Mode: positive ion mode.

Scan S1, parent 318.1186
{"data": [[318.1183, 16, "C13H20NO8+ (precursor)"], [300.1082, 30, "C13H18NO7+ (H2O lost)"], [282.0970, 4, "C13H16NO6+ (2 H2O lost)"], [254.9779, 4], [254.1026, 10, "C12H16NO5+ (CH2O2 + H2O lost)"], [253.9749, 39], [244.0821, 5, "C10H14NO6+ (C3H6O2 lost)"], [240.0867, 4], [238.1190, 4], [226.0712, 18, "C10H12NO5+ (C3H8O3 lost)"], [218.1026, 23, "C9H16NO5+"], [204.0868, 7, "C8H14NO5+"], [203.0551, 4], [201.1235, 20], [201.0947, 6], [200.0919, 100, "C9H14NO4+"], [198.0763, 14, "C9H12NO4+"], [190.0979, 4], [186.0763, 19, "C8H12NO4+"], [180.0657, 17, "C9H10NO3+"], [175.0603, 6, "C7H11O5+"], [173.0810, 12, "C8H13O4+"], [159.0654, 4], [152.0708, 44, "C8H10NO2+"], [148.0605, 6, "C5H10NO4+"], [144.0657, 22, "C6H10NO3+"], [143.1180, 10], [143.0704, 4], [134.0449, 8, "C4H8NO4+"], [130.0500, 11, "C5H8NO3+"], [129.1023, 7], [116.0707, 8, "C5H10NO2+"], [110.0714, 4], [103.0391, 17, "C4H7O3+"], [102.0551, 6, "C4H8NO2+"], [101.0234, 6, "C4H5O3+"]]}
What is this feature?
Composition C13H20NO8+; not identified further. tR 0.6 min.

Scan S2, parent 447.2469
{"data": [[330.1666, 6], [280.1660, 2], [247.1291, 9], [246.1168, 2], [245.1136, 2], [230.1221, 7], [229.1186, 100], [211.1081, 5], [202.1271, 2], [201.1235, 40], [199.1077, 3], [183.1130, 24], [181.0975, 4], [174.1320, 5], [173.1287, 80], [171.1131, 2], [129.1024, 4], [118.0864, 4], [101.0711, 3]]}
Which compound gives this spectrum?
Unassigned. tR 1.7 min.

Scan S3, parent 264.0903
{"data": [[264.0879, 2, "C10H18NO5S+ (precursor)"], [246.0957, 10], [246.0796, 10, "C10H16NO4S+ (H2O lost)"], [245.0924, 30], [228.0692, 2], [218.0849, 12, "C9H16NO3S+ (CH2O2 lost)"], [216.0870, 3], [204.0852, 5], [203.0816, 18], [200.0741, 13, "C9H14NO2S+ (CH2O2 + H2O lost)"], [198.0762, 43, "C9H12NO4+ (CH6OS lost)"], [175.0868, 8], [162.0763, 10, "C6H12NO4+"], [152.0708, 8, "C8H10NO2+"], [150.0585, 28, "C5H12NO2S+"], [147.0766, 7], [145.0689, 5], [144.0657, 100, "C6H10NO3+"], [140.0709, 3], [136.0758, 9, "C8H10NO+"], [133.0319, 19, "C5H9O2S+"], [130.0500, 50, "C5H8NO3+"], [129.0659, 7], [120.0809, 2], [116.0707, 8, "C5H10NO2+"], [115.0391, 13, "C5H7O3+"], [104.0529, 40, "C4H10NS+"], [103.0213, 4]]}
Best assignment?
Likely formula C10H17NO5S ([M+H]+, ion C10H18NO5S+). Class: Carboxylic acids and derivatives. tR 1.8 min.

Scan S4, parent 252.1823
{"data": [[252.1819, 100, "C12H22N5O+ (precursor)"], [235.1554, 17, "C12H19N4O+ (NH3 lost)"], [224.0554, 4], [207.1604, 2], [194.1369, 4], [193.1335, 66, "C11H17N2O+ (CH5N3 lost)"]]}
Identity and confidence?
Likely formula C12H21N5O ([M+H]+, ion C12H22N5O+). tR 1.9 min.
Chance of each structure for C12H21N5O [M+H]+: 21% Arglecin, CC(C)Cc1ncc(CCCNC(=N)N)[nH]c1=O; 8% CC(C)C1C(=O)C(CCCNC(=N)N)=NC=C1N; 3% C=C1NC(CCCN=C(N)N)C(=O)N2CCCC12 (in silico); 68% something else

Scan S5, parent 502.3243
{"data": [[502.3247, 100, "C23H44N5O7+ (precursor)"], [456.2321, 3], [400.2081, 3], [389.2525, 7], [385.2459, 4, "C18H33N4O5+"], [318.2030, 10, "C14H28N3O5+"], [304.2428, 10], [303.2394, 94, "C14H31N4O3+"], [285.1443, 4, "C13H21N2O5+"], [276.1562, 6, "C11H22N3O5+"], [267.1345, 2], [243.1341, 3], [242.1862, 2], [229.1549, 4], [217.1186, 2], [215.1395, 2], [201.1234, 8, "C9H17N2O3+"], [200.0919, 26, "C9H14NO4+"], [185.1287, 12, "C9H17N2O2+"], [183.1497, 2], [182.0814, 3], [175.1194, 3], [168.1022, 2], [148.0607, 2], [147.1130, 3], [147.0766, 2], [132.1021, 3], [130.0865, 3], [129.1023, 19, "C6H13N2O+"], [116.0709, 4, "C5H10NO2+"], [110.0713, 6, "C5H8N3+"], [102.0552, 2], [100.0757, 5, "C5H10NO+"], [100.0394, 2]]}
What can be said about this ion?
Likely formula C23H43N5O7 ([M+H]+, ion C23H44N5O7+). tR 1.9 min.

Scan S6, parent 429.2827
{"data": [[429.2826, 100, "C19H37N6O5+ (precursor)"], [411.2720, 2, "C19H35N6O4+ (H2O lost)"], [384.2136, 3], [371.0906, 1], [306.9905, 1], [298.1034, 1], [274.1879, 1, "C11H24N5O3+"], [271.1767, 4, "C12H23N4O3+"], [258.1644, 1], [257.1611, 14, "C11H21N4O3+"], [255.1707, 3, "C13H23N2O3+"], [243.1344, 3, "C11H19N2O4+"], [229.1555, 1, "C11H21N2O3+"], [225.1236, 1], [215.1398, 1], [215.1031, 1], [214.1551, 1], [205.0820, 2, "C7H13N2O5+"], [197.1286, 4, "C10H17N2O2+"], [187.1081, 1], [183.1495, 1, "C10H19N2O+"], [176.1228, 1], [175.1192, 24, "C6H15N4O2+"], [169.0607, 1, "C7H9N2O3+"], [158.0927, 4, "C6H12N3O2+"], [156.1133, 1, "C7H14N3O+"], [142.0976, 4, "C6H12N3O+"], [132.1020, 3, "C6H14NO2+"], [130.0501, 2, "C5H8NO3+"], [129.1024, 3, "C6H13N2O+"], [128.1071, 1, "C7H14NO+"], [116.0708, 3, "C5H10NO2+"], [115.0867, 1, "C5H11N2O+"], [112.0871, 1, "C5H10N3+"], [110.0715, 1, "C5H8N3+"], [102.0551, 2, "C4H8NO2+"]]}
What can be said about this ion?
Likely formula C19H36N6O5 ([M+H]+, ion C19H37N6O5+). tR 2.1 min.

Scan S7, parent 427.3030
{"data": [[427.3034, 33, "C20H39N6O4+ (precursor)"], [410.2962, 19], [409.2928, 100, "C20H37N6O3+ (H2O lost)"], [368.2744, 5], [367.2710, 30, "C19H35N4O3+ (CH4N2O lost)"], [281.0593, 3], [269.1863, 6, "C14H25N2O3+"], [239.0490, 2], [237.1712, 3, "C12H21N4O+"], [212.1761, 11, "C11H22N3O+"], [195.1494, 2], [175.1194, 2], [142.0978, 3, "C6H12N3O+"], [141.1136, 7, "C6H13N4+"], [129.1024, 2], [128.1072, 2], [116.0709, 3], [110.0715, 2]]}
Annotation?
Formula C20H38N6O4, ion [M+H]+. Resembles leupeptin (CC(=O)NC(CC(C)C)C(=O)NC(CC(C)C)C(=O)NC(C=O)CCCN=C(N)N) but not peak for peak; possibly an isomer. (Carboxylic acids and derivatives). tR 2.3 min.

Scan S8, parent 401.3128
{"data": [[401.3128, 100, "C20H41N4O4+ (precursor)"], [383.3026, 7, "C20H39N4O3+ (H2O lost)"], [342.0976, 2], [286.1078, 2], [284.1134, 3], [279.0655, 1], [269.1862, 1, "C14H25N2O3+"], [269.1296, 1], [255.1129, 1], [247.2216, 3], [247.1291, 2], [246.2180, 37, "C12H28N3O2+"], [231.1704, 3, "C11H23N2O3+"], [230.1588, 2], [229.1551, 2, "C11H21N2O3+"], [228.2074, 10, "C12H26N3O+"], [217.1339, 1, "C13H17N2O+"], [213.0958, 2], [212.0921, 4, "C10H14NO4+"], [211.1808, 1], [171.1131, 4, "C8H15N2O2+"], [156.1022, 1], [148.0605, 2, "C5H10NO4+"], [143.1181, 3, "C7H15N2O+"], [134.1370, 1], [133.1337, 31, "C6H17N2O+"], [132.1019, 1], [130.0500, 1], [129.1024, 2, "C6H13N2O+"], [128.1072, 5, "C7H14NO+"], [126.0915, 1], [120.0810, 2, "C8H10N+"], [116.1071, 16, "C6H14NO+"], [116.0706, 2, "C5H10NO2+"], [115.1231, 4, "C6H15N2+"], [110.0714, 1]]}
Identity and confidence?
Likely formula C20H40N4O4 ([M+H]+, ion C20H41N4O4+). Class: Carboxylic acids and derivatives. tR 2.6 min.

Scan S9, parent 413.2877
{"data": [[413.2877, 19, "C19H37N6O4+ (precursor)"], [396.2804, 16], [395.2772, 100, "C19H35N6O3+ (H2O lost)"], [354.2585, 3], [353.2553, 26, "C18H33N4O3+ (CH4N2O lost)"], [255.1708, 4, "C13H23N2O3+"], [198.1603, 4, "C10H20N3O+"], [141.1137, 3]]}
Best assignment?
Putatively Leupeptin analogue LVR (or VLR) (C19H36N6O4, [M+H]+): CC(=O)NC(CC(C)C)C(=O)NC(C(=O)NC(C=O)CCCN=C(N)N)C(C)C No standard was run, so an isomer is possible. (Organic acids and derivatives / Carboxylic acids and derivatives). tR 2.7 min.

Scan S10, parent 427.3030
{"data": [[427.3031, 33, "C20H39N6O4+ (precursor)"], [410.2956, 16], [409.2925, 100, "C20H37N6O3+ (H2O lost)"], [368.2740, 4], [367.2708, 32, "C19H35N4O3+ (CH4N2O lost)"], [343.1656, 3], [269.1862, 7, "C14H25N2O3+"], [237.1712, 3, "C12H21N4O+"], [212.1759, 8, "C11H22N3O+"], [195.1494, 2], [142.0976, 3, "C6H12N3O+"], [141.1135, 5, "C6H13N4+"]]}
What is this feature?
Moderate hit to leupeptin, CC(=O)NC(CC(C)C)C(=O)NC(CC(C)C)C(=O)NC(C=O)CCCN=C(N)N; C20H38N6O4 as [M+H]+. The formula is firmer than the structure. Compound class: Organic acids and derivatives / Carboxylic acids and derivatives. tR 2.8 min.

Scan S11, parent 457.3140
{"data": [[457.3137, 100, "C21H41N6O5+ (precursor)"], [439.3022, 2, "C21H39N6O4+ (H2O lost)"], [332.0216, 2], [326.1347, 2], [314.0096, 1], [288.2034, 2, "C12H26N5O3+"], [288.0322, 1], [283.2019, 2, "C15H27N2O3+"], [272.1797, 2], [271.1767, 16, "C12H23N4O3+"], [229.1551, 5, "C11H21N2O3+"], [229.1185, 2, "C10H17N2O4+"], [228.1709, 1, "C11H22N3O2+"], [228.0871, 1], [227.1027, 1, "C10H15N2O4+"], [212.0921, 4, "C10H14NO4+"], [211.1079, 4, "C10H15N2O3+"], [201.1234, 2, "C9H17N2O3+"], [200.0919, 1, "C9H14NO4+"], [199.1077, 1, "C9H15N2O3+"], [197.1283, 1], [184.0969, 1, "C9H14NO3+"], [183.1492, 1, "C10H19N2O+"], [175.1191, 21, "C6H15N4O2+"], [170.1177, 1, "C9H16NO2+"], [169.1335, 1], [158.0926, 5, "C6H12N3O2+"], [156.1133, 6, "C7H14N3O+"], [142.1228, 1, "C8H16NO+"], [132.1020, 1, "C6H14NO2+"], [129.1023, 1, "C6H13N2O+"], [128.1071, 1], [116.0707, 3, "C5H10NO2+"], [115.0868, 1], [112.0870, 1, "C5H10N3+"], [110.0713, 1, "C5H8N3+"]]}
What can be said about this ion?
Likely formula C21H40N6O5 ([M+H]+, ion C21H41N6O5+). tR 3.1 min.

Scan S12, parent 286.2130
{"data": [[269.1859, 4, "C14H25N2O3+ (NH3 lost)"], [259.0719, 12], [245.1289, 7], [241.0974, 4], [240.1234, 2], [213.0659, 6], [197.1284, 3], [170.0966, 3], [156.1022, 31, "C8H14NO2+"], [154.0864, 5, "C8H12NO2+"], [132.1214, 4], [131.1181, 100, "C6H15N2O+"], [129.1105, 3], [128.1071, 85, "C7H14NO+"], [120.0808, 4, "C8H10N+"]]}
Identity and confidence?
Likely formula C14H27N3O3 ([M+H]+, ion C14H28N3O3+). Class: Carboxylic acids and derivatives. tR 3.1 min.

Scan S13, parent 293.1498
{"data": [[164.1070, 16, "C10H14NO+"], [148.0836, 7], [147.0804, 100, "C10H11O+"], [129.0658, 46, "C5H9N2O2+"], [101.0710, 7, "C4H9N2O+"]]}
What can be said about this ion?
Composition C15H21N2O4+; not identified further. Class: Carboxylic acids and derivatives. tR 3.9 min.

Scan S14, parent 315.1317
{"data": [[315.1318, 100, "C15H20N2NaO4+ (precursor)"], [299.1086, 3], [298.1053, 25, "C15H17NNaO4+ (NH3 lost)"], [297.1217, 2], [297.0876, 5], [270.1106, 3, "C14H17NNaO3+ (CH3NO lost)"], [269.0923, 2], [243.0726, 3], [242.0688, 29], [241.0972, 2], [241.0613, 2], [226.1060, 6], [225.1025, 54, "C14H13N2O+ (CH7NaO3 lost)"], [213.0661, 3, "C12H9N2O2+"], [196.0635, 2], [152.0319, 1], [123.0530, 6, "C4H8N2NaO+"]]}
Identity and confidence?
Likely formula C15H20N2O4 ([M+Na]+, ion C15H20N2NaO4+). Class: Carboxylic acids and derivatives. tR 3.9 min.

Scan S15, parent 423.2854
{"data": [[378.2647, 7, "C22H36NO4+ (CH3NO lost)"], [360.2538, 7, "C22H34NO3+ (CH5NO2 lost)"], [295.2276, 5, "C18H31O3+"], [294.2432, 18, "C18H32NO2+"], [281.1497, 8, "C14H21N2O4+"], [278.2205, 14], [277.2165, 72, "C18H29O2+"], [259.2061, 21, "C18H27O+"], [241.1955, 12, "C18H25+"], [230.1394, 5, "C11H20NO4+"], [185.1326, 4, "C14H17+"], [181.1222, 5, "C11H17O2+"], [179.1431, 10, "C12H19O+"], [175.1483, 6, "C13H19+"], [171.1169, 6, "C13H15+"], [170.1178, 17, "C9H16NO2+"], [165.1277, 7, "C11H17O+"], [163.1118, 13, "C11H15O+"], [161.1326, 14, "C12H17+"], [151.1119, 11, "C10H15O+"], [149.1326, 5, "C11H17+"], [147.0766, 80, "C5H11N2O3+"], [135.1170, 13, "C10H15+"], [130.0865, 5, "C6H12NO2+"], [130.0501, 66, "C5H8NO3+"], [129.1023, 5, "C6H13N2O+"], [129.0659, 100, "C5H9N2O2+"], [123.0805, 7, "C8H11O+"], [121.1012, 8, "C9H13+"], [120.0808, 5, "C8H10N+"], [115.0756, 5, "C6H11O2+"], [111.0808, 4, "C7H11O+"], [107.0856, 5, "C8H11+"], [102.0550, 19, "C4H8NO2+"], [101.0711, 14, "C4H9N2O+"], [101.0599, 6, "C5H9O2+"]]}
Best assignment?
Likely formula C23H38N2O5 ([M+H]+, ion C23H39N2O5+). Class: Carboxylic acids and derivatives. tR 4.1 min.

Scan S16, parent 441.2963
{"data": [[406.2589, 4, "C23H36NO5+ (H2O + NH3 lost)"], [378.2638, 5, "C22H36NO4+ (CH5NO2 lost)"], [301.1761, 5, "C14H25N2O5+"], [295.2278, 10, "C18H31O3+"], [294.2431, 19, "C18H32NO2+"], [284.1497, 13, "C14H22NO5+"], [278.2201, 9], [277.2166, 78, "C18H29O2+"], [259.2062, 14, "C18H27O+"], [256.1547, 4, "C13H22NO4+"], [254.1389, 15, "C13H20NO4+"], [249.2222, 4, "C17H29O+"], [241.1959, 5, "C18H25+"], [212.0920, 28, "C10H14NO4+"], [198.0760, 6, "C9H12NO4+"], [195.1383, 5, "C12H19O2+"], [184.0970, 5, "C9H14NO3+"], [175.1484, 5, "C13H19+"], [173.1175, 7, "C9H17O3+"], [172.1333, 5, "C9H18NO2+"], [170.1177, 5, "C9H16NO2+"], [165.1275, 15, "C11H17O+"], [155.1068, 8, "C9H15O2+"], [151.1120, 5, "C10H15O+"], [149.1327, 5, "C11H17+"], [147.1171, 8, "C11H15+"], [147.0765, 83, "C5H11N2O3+"], [139.1120, 6, "C9H15O+"], [135.1169, 6, "C10H15+"], [130.0500, 69, "C5H8NO3+"], [129.0660, 100, "C5H9N2O2+"], [121.1013, 5, "C9H13+"], [111.0806, 4, "C7H11O+"], [107.0855, 4, "C8H11+"], [102.0552, 15, "C4H8NO2+"], [101.0711, 15, "C4H9N2O+"]]}
Identity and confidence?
Likely formula C23H40N2O6 ([M+H]+, ion C23H41N2O6+). Class: Carboxylic acids and derivatives. tR 4.1 min.

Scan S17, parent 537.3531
{"data": [[537.3545, 2, "C29H49N2O7+ (precursor)"], [520.3468, 2], [519.3433, 11, "C29H47N2O6+ (H2O lost)"], [502.3376, 11], [501.3328, 46, "C29H45N2O5+ (2 H2O lost)"], [485.3094, 6], [484.3030, 20], [483.3224, 22, "C29H43N2O4+ (3 H2O lost)"], [466.2952, 6, "C29H40NO4+ (H9NO3 lost)"], [465.3133, 3], [456.3109, 6, "C28H42NO4+ (CH7NO3 lost)"], [438.3008, 2], [373.2735, 2], [372.2902, 4], [356.2673, 4], [355.2637, 23, "C24H35O2+"], [338.2563, 8], [337.2530, 36], [320.2462, 3], [319.2425, 12], [309.2579, 2], [199.1484, 2], [161.1326, 3], [159.1170, 3], [148.0798, 3], [147.0766, 86, "C5H11N2O3+"], [131.0533, 2], [130.0500, 50, "C5H8NO3+"], [129.0659, 100, "C5H9N2O2+"], [102.0551, 10, "C4H8NO2+"], [101.0710, 5, "C4H9N2O+"]]}
Best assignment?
Likely formula C29H48N2O7 ([M+H]+, ion C29H49N2O7+). Class: Steroids and steroid derivatives. tR 4.5 min.

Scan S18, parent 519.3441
{"data": [[519.3439, 10, "C29H47N2O6+ (precursor)"], [501.3326, 10, "C29H45N2O5+ (H2O lost)"], [484.3057, 6, "C29H42NO5+ (H2O + NH3 lost)"], [390.3017, 6, "C24H40NO3+"], [373.2739, 7, "C24H37O3+"], [372.2904, 4, "C24H38NO2+"], [356.2670, 12], [355.2637, 49, "C24H35O2+"], [338.2559, 3], [337.2536, 14, "C24H33O+"], [319.2424, 4], [148.0799, 3], [147.0766, 90, "C5H11N2O3+"], [131.0534, 2], [130.0500, 91, "C5H8NO3+"], [129.0660, 100, "C5H9N2O2+"], [123.0805, 4], [113.0596, 2], [109.0650, 2], [102.0550, 6, "C4H8NO2+"], [101.0710, 11, "C4H9N2O+"]]}
Identity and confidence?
Composition C29H47N2O6+; not identified further. Class: Steroids and steroid derivatives. tR 4.9 min.

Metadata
Species: Streptomyces sp. BK038
Instrument: Q Exactive
Strain: Streptomyces sp. BK038
Extract: methanol-water (1:1)
Medium: R2A
Material: culture supernatant
Method: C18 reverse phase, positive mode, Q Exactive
Study: Populus trees 153 microbial isolates
Tags: Populus tree, Plant-microbiome
